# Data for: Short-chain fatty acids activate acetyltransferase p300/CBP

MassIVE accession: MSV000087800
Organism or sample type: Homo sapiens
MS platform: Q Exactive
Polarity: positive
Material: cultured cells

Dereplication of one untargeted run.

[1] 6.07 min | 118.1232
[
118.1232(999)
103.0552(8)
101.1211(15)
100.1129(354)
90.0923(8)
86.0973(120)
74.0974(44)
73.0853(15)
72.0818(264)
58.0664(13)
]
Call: C6H15NO, seen as [M+H]+; assigned to N,N-Diethylethanolamine, CCN(CC)CCO. Likely class: Organonitrogen compounds. Estimated probability 0.98.
Structure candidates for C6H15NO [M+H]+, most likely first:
N,N-Diethylethanolamine, CCN(CC)CCO (98%)
something else (2%)
Fragment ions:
72.0818 = C4H10N+ loss of C2H6O
74.0974 = C4H12N+ loss of C2H4O
86.0973 = C5H12N+ loss of CH4O
100.1129 = C6H14N+ loss of H2O
118.1232 = C6H16NO+ precursor

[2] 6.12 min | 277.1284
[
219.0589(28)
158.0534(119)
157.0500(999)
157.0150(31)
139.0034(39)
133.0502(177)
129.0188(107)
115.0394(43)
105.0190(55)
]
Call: C12H20O7, seen as [M+H]+. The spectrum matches Triethyl citrate, CCOC(=O)CC(O)(CC(=O)OCC)C(=O)OCC (MSI level 2). (Organic acids and derivatives / Carboxylic acids and derivatives).
Fragment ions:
105.0190 = C3H5O4+ loss of C9H16O3
115.0394 = C5H7O3+ loss of C7H14O4
129.0188 = C5H5O4+ loss of C7H16O3
133.0502 = C5H9O4+ loss of C7H12O3
157.0500 = C7H9O4+ loss of C5H12O3

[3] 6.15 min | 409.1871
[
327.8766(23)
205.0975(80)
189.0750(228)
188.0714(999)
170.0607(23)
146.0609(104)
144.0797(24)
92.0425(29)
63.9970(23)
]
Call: The ion is C22H25N4O4+. Likely class: Indoles and derivatives. Estimated probability 0.99.
Structure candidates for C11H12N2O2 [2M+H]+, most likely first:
Tryptophan, NC(Cc1c[nH]c2ccccc12)C(=O)O (30%)
something else (70%)
Fragment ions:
146.0609 = C9H8NO+
188.0714 = C11H10NO2+
205.0975 = C11H13N2O2+

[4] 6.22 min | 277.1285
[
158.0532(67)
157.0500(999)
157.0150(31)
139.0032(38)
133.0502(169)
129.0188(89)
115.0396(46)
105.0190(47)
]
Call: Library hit: Triethyl citrate; C12H20O7; [M+H]+; CCOC(=O)CC(O)(CC(=O)OCC)C(=O)OCC. (Organic acids and derivatives > Carboxylic acids and derivatives).
Fragment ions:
105.0190 = C3H5O4+ loss of C9H16O3
115.0396 = C5H7O3+ loss of C7H14O4
129.0188 = C5H5O4+ loss of C7H16O3
133.0502 = C5H9O4+ loss of C7H12O3
157.0500 = C7H9O4+ loss of C5H12O3

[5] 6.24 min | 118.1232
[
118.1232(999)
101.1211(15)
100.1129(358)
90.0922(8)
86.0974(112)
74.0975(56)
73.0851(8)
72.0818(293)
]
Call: C6H15NO, seen as [M+H]+; assigned to N,N-Diethylethanolamine, CCN(CC)CCO. Likely class: Organonitrogen compounds. Estimated probability 0.98.
Structure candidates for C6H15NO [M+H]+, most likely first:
N,N-Diethylethanolamine, CCN(CC)CCO (98%)
something else (2%)
Fragment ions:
72.0818 = C4H10N+ loss of C2H6O
74.0975 = C4H12N+ loss of C2H4O
86.0974 = C5H12N+ loss of CH4O
100.1129 = C6H14N+ loss of H2O
118.1232 = C6H16NO+ precursor

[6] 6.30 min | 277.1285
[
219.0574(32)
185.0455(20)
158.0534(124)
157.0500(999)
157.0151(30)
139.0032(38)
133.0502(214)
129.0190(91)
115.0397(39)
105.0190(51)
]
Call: Triethyl citrate, C12H20O7, [M+H]+, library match (level 2). SMILES CCOC(=O)CC(O)(CC(=O)OCC)C(=O)OCC. Belongs to Organic acids and derivatives / Carboxylic acids and derivatives.
Fragment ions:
105.0190 = C3H5O4+ loss of C9H16O3
115.0397 = C5H7O3+ loss of C7H14O4
129.0190 = C5H5O4+ loss of C7H16O3
133.0502 = C5H9O4+ loss of C7H12O3
157.0500 = C7H9O4+ loss of C5H12O3

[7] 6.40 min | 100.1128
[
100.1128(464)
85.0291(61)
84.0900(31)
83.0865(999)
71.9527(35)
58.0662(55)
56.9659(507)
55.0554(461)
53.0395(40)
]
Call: The ion is C6H14N+. Likely class: Organonitrogen compounds. Estimated probability 1.00.
Fragment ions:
55.0554 = C4H7+ loss of C2H7N
58.0662 = C3H8N+ loss of C3H6
83.0865 = C6H11+ loss of NH3
100.1128 = C6H14N+ precursor

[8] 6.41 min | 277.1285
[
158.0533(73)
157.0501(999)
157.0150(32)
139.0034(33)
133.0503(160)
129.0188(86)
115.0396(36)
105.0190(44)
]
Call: [M+H]+ of Triethyl citrate (C12H20O7); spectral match. C(C(=O)OCC)C(O)(CC(=O)OCC)C(=O)OCC. Compound class: Carboxylic acids and derivatives.
Fragment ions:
105.0190 = C3H5O4+ loss of C9H16O3
115.0396 = C5H7O3+ loss of C7H14O4
129.0188 = C5H5O4+ loss of C7H16O3
133.0503 = C5H9O4+ loss of C7H12O3
157.0501 = C7H9O4+ loss of C5H12O3

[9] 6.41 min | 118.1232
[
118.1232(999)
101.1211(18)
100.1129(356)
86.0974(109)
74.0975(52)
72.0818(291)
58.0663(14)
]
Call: C6H15NO, seen as [M+H]+; assigned to N,N-Diethylethanolamine, CCN(CC)CCO. Likely class: Organonitrogen compounds. Estimated probability 0.98.
Structure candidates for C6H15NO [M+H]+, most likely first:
N,N-Diethylethanolamine, CCN(CC)CCO (98%)
something else (2%)
Fragment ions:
58.0663 = C3H8N+ loss of C3H8O
72.0818 = C4H10N+ loss of C2H6O
74.0975 = C4H12N+ loss of C2H4O
86.0974 = C5H12N+ loss of CH4O
100.1129 = C6H14N+ loss of H2O
118.1232 = C6H16NO+ precursor

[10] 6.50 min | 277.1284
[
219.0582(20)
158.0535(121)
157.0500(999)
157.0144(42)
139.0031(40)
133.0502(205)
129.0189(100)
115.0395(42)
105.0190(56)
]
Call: Putatively Triethyl citrate (C12H20O7, [M+H]+): C(C(=O)OCC)C(O)(CC(=O)OCC)C(=O)OCC. Class: Organic acids and derivatives > Carboxylic acids and derivatives.
Fragment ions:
105.0190 = C3H5O4+ loss of C9H16O3
115.0395 = C5H7O3+ loss of C7H14O4
129.0189 = C5H5O4+ loss of C7H16O3
133.0502 = C5H9O4+ loss of C7H12O3
157.0500 = C7H9O4+ loss of C5H12O3

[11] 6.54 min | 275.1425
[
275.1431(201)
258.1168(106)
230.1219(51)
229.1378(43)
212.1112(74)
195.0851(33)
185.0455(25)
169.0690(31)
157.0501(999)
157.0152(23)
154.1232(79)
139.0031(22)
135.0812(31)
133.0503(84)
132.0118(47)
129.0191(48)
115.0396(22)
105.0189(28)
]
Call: Unassigned.

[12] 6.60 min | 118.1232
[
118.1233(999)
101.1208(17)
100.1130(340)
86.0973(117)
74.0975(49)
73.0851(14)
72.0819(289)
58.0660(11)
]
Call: C6H15NO, seen as [M+H]+; assigned to N,N-Diethylethanolamine, CCN(CC)CCO. Likely class: Organonitrogen compounds. Estimated probability 0.98.
Structure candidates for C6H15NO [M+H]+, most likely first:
N,N-Diethylethanolamine, CCN(CC)CCO (98%)
something else (2%)
Fragment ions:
72.0819 = C4H10N+ loss of C2H6O
74.0975 = C4H12N+ loss of C2H4O
86.0973 = C5H12N+ loss of CH4O
100.1130 = C6H14N+ loss of H2O
118.1233 = C6H16NO+ precursor
